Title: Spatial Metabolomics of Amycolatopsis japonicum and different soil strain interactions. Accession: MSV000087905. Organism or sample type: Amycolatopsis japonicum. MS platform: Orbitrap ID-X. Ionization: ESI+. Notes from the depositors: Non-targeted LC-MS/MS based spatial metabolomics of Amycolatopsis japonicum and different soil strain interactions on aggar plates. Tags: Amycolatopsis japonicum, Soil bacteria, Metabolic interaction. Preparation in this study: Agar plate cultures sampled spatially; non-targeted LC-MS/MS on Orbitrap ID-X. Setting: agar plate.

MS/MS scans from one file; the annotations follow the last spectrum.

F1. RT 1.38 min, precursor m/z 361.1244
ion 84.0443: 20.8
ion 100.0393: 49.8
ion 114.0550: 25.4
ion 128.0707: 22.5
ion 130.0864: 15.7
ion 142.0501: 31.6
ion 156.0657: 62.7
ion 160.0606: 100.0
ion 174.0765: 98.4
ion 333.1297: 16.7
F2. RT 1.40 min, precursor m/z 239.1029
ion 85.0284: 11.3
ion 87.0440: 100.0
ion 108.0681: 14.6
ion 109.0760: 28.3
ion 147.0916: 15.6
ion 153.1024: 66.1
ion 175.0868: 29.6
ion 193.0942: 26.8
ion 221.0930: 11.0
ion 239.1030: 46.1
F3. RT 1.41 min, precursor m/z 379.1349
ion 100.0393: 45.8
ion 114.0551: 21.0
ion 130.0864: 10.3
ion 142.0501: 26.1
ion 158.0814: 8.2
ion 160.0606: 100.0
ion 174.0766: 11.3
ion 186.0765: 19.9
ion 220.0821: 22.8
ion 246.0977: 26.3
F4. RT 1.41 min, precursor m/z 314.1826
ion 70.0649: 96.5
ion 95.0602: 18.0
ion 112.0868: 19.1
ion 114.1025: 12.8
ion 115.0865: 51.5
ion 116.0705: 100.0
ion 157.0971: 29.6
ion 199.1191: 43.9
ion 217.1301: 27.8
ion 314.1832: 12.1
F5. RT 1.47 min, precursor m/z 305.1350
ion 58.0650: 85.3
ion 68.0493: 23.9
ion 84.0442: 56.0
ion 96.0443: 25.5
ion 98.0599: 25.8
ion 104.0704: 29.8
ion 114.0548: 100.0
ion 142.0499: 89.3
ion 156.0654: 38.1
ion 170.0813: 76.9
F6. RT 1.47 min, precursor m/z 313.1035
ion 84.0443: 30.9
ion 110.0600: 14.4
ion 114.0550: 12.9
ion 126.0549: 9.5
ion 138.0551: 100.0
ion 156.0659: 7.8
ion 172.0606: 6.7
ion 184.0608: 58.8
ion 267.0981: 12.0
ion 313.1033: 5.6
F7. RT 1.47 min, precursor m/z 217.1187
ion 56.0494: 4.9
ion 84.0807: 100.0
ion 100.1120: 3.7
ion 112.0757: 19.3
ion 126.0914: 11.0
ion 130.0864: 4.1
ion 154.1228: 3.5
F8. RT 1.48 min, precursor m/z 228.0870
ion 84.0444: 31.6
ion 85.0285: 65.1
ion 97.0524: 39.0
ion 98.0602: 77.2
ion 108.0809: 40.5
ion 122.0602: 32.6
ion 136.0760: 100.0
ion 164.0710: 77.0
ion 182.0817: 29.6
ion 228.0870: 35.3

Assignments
F1 (361.1244): Ion formula probably C14H21N2O9+. This ion alone may not settle the call. Confidence 0.90.
Peak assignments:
84.0443: C4H6NO+
100.0393: C4H6NO2+
114.0550: C5H8NO2+
128.0707: C6H10NO2+
130.0864: C6H12NO2+
142.0501: C6H8NO3+
156.0657: C7H10NO3+
160.0606: C6H10NO4+
174.0765: C7H12NO4+
333.1297: C13H21N2O8+
F2 (239.1029): Composition C11H15N2O4+; not identified further. Confidence 0.99.
Peak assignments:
85.0284: C4H5O2+
87.0440: C4H7O2+
108.0681: C6H8N2+•
109.0760: C6H9N2+
147.0916: C9H11N2+
153.1024: C8H13N2O+
175.0868: C10H11N2O+
239.1030: precursor
F3 (379.1349): Ion C14H23N2O10+, likely [M+H]+ of C14H22N2O10; structure open.
Peak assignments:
100.0393: C4H6NO2+
114.0551: C5H8NO2+
130.0864: C6H12NO2+
142.0501: C6H8NO3+
158.0814: C7H12NO3+
160.0606: C6H10NO4+
174.0766: C7H12NO4+
186.0765: C8H12NO4+
220.0821: C8H14NO6+
246.0977: C10H16NO6+
F4 (314.1826): Ion C13H24N5O4+, likely [M+H]+ of C13H23N5O4; structure open.
Candidates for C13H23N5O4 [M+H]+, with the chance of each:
0.21 CC(=O)NC(CCCNC(=N)N)C(=O)N1CCCC1C(=O)O (in silico)
0.79 not listed
Peak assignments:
70.0649: C4H8N+
95.0602: C5H7N2+
112.0868: C5H10N3+
114.1025: C5H12N3+
115.0865: C5H11N2O+
116.0705: C5H10NO2+
157.0971: C7H13N2O2+
199.1191: C8H15N4O2+
217.1301: C8H17N4O3+
314.1832: precursor
F5 (305.1350): Ion C12H21N2O7+, likely [M+H]+ of C12H20N2O7; structure open. Class: Carboxylic acids and derivatives. Confidence 0.97.
Peak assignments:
58.0650: C3H8N+
68.0493: C4H6N+
84.0442: C4H6NO+
96.0443: C5H6NO+
98.0599: C5H8NO+
104.0704: C4H10NO2+
114.0548: C5H8NO2+
142.0499: C6H8NO3+
156.0654: C7H10NO3+
170.0813: C8H12NO3+
F6 (313.1035): Composition C13H17N2O7+; not identified further. Confidence 0.99.
Peak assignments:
84.0443: C4H6NO+
110.0600: C6H8NO+
114.0550: C5H8NO2+
126.0549: C6H8NO2+
138.0551: C7H8NO2+
156.0659: C7H10NO3+
172.0606: C7H10NO4+
184.0608: C8H10NO4+
267.0981: C12H15N2O5+
313.1033: precursor
F7 (217.1187): Ion C9H17N2O4+, likely [M+H]+ of C9H16N2O4; structure open. Confidence 0.96.
Candidates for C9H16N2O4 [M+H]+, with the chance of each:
0.08 2,5-Bis(acetylamino)pentanoic acid, CC(=O)NCCCC(NC(C)=O)C(=O)O
0.03 CCC(=O)NCCC(NC(C)=O)C(=O)O (in silico)
0.89 not listed
Peak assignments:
56.0494: C3H6N+
84.0807: C5H10N+
112.0757: C6H10NO+
126.0914: C7H12NO+
130.0864: C6H12NO2+
F8 (228.0870): Composition C10H14NO5+; not identified further. Confidence 1.00.
Peak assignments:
84.0444: C4H6NO+
85.0285: C4H5O2+
98.0602: C5H8NO+
108.0809: C7H10N+
122.0602: C7H8NO+
136.0760: C8H10NO+
164.0710: C9H10NO2+
182.0817: C9H12NO3+
228.0870: precursor
